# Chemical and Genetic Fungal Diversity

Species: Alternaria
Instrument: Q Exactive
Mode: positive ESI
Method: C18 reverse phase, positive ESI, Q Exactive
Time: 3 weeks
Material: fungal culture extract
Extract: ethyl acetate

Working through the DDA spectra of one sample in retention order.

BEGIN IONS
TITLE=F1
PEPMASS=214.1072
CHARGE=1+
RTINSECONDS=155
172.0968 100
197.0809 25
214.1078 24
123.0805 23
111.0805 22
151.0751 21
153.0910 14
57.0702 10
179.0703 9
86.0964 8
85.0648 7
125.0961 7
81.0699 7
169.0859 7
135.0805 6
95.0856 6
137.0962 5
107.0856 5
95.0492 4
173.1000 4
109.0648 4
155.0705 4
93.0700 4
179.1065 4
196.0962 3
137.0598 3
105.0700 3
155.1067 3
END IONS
The ion is C10H16NO4+.
Peak assignments: 57.0702 = C4H9+; 81.0699 = C6H9+; 85.0648 = C5H9O+; 86.0964 = C5H12N+; 95.0492 = C6H7O+; 95.0856 = C7H11+; 107.0856 = C8H11+; 109.0648 = C7H9O+; 111.0805 = C7H11O+; 123.0805 = C8H11O+ (loss of C2H5NO3); 125.0961 = C8H13O+ (loss of C2H3NO3); 135.0805 = C9H11O+ (loss of CH5NO3); 137.0962 = C9H13O+ (loss of CH3NO3); 151.0751 = C9H11O2+ (loss of CH5NO2); 153.0910 = C9H13O2+ (loss of CH3NO2); 169.0859 = C9H13O3+ (loss of CH3NO); 172.0968 = C8H14NO3+ (loss of C2H2O); 179.0703 = C10H11O3+ (loss of H2O + NH3); 197.0809 = C10H13O4+ (loss of NH3); 214.1078 = C10H16NO4+ (precursor)

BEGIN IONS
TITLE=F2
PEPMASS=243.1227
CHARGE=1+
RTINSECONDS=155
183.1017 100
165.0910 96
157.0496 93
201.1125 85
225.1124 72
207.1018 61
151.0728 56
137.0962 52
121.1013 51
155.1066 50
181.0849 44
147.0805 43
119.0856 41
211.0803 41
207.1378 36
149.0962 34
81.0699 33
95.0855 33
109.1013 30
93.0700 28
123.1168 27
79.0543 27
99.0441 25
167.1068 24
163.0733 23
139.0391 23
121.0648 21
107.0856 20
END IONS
Likely formula C12H18O5 ([M+H]+, ion C12H19O5+).
Peak assignments: 79.0543 = C6H7+; 81.0699 = C6H9+; 93.0700 = C7H9+; 95.0855 = C7H11+; 99.0441 = C5H7O2+; 107.0856 = C8H11+; 109.1013 = C8H13+; 119.0856 = C9H11+; 121.0648 = C8H9O+; 123.1168 = C9H15+; 137.0962 = C9H13O+; 139.0391 = C7H7O3+; 147.0805 = C10H11O+ (loss of C2H8O4); 149.0962 = C10H13O+ (loss of C2H6O4); 155.1066 = C9H15O2+ (loss of C3H4O3); 157.0496 = C7H9O4+ (loss of C5H10O); 165.0910 = C10H13O2+ (loss of C2H6O3); 167.1068 = C10H15O2+ (loss of C2H4O3); 183.1017 = C10H15O3+ (loss of C2H4O2); 201.1125 = C10H17O4+ (loss of C2H2O); 207.1018 = C12H15O3+ (loss of 2 H2O); 225.1124 = C12H17O4+ (loss of H2O)

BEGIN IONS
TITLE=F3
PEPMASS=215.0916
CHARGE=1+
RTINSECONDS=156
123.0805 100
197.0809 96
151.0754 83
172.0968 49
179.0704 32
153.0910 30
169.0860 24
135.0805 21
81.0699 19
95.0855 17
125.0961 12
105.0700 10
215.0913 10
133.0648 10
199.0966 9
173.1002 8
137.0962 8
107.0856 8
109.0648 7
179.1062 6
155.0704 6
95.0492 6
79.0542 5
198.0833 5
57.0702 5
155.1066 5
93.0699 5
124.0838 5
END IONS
Likely formula C10H14O5 ([M+H]+, ion C10H15O5+).
Peak assignments: 57.0702 = C4H9+; 79.0542 = C6H7+; 81.0699 = C6H9+; 93.0699 = C7H9+; 95.0492 = C6H7O+; 95.0855 = C7H11+; 105.0700 = C8H9+; 107.0856 = C8H11+; 109.0648 = C7H9O+; 123.0805 = C8H11O+ (loss of C2H4O4); 125.0961 = C8H13O+ (loss of C2H2O4); 133.0648 = C9H9O+ (loss of CH6O4); 135.0805 = C9H11O+ (loss of CH4O4); 137.0962 = C9H13O+ (loss of CH2O4); 151.0754 = C9H11O2+ (loss of CH2O2 + H2O); 153.0910 = C9H13O2+ (loss of CH2O3); 155.0704 = C8H11O3+ (loss of C2H4O2); 169.0860 = C9H13O3+ (loss of CH2O2); 179.0704 = C10H11O3+ (loss of 2 H2O); 197.0809 = C10H13O4+ (loss of H2O); 215.0913 = C10H15O5+ (precursor)

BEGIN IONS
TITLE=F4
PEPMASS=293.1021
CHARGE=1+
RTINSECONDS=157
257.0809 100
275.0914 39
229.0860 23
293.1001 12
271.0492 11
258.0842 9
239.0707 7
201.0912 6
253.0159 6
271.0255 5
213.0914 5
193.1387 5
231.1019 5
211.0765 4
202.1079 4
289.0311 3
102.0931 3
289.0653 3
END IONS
Tentative: Altenuene (C15H16O6, [M+H]+), COc1cc(O)c2c(c1)C1=CC(O)C(O)CC1(C)OC2=O, or a close isomer.
Peak assignments: 213.0914 = C14H13O2+ (loss of CH4O4); 229.0860 = C14H13O3+ (loss of CH2O2 + H2O); 231.1019 = C14H15O3+ (loss of CH2O3); 239.0707 = C15H11O3+ (loss of 3 H2O); 257.0809 = C15H13O4+ (loss of 2 H2O); 275.0914 = C15H15O5+ (loss of H2O); 293.1001 = C15H17O6+ (precursor)

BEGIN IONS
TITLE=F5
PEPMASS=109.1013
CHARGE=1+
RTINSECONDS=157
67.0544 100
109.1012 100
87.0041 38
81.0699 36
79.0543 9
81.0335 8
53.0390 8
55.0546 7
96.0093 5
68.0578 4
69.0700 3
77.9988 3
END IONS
The ion is C8H13+.
Peak assignments: 53.0390 = C4H5+ (loss of C4H8); 55.0546 = C4H7+ (loss of C4H6); 67.0544 = C5H7+ (loss of C3H6); 79.0543 = C6H7+ (loss of C2H6); 81.0699 = C6H9+ (loss of C2H4); 109.1012 = C8H13+ (precursor)
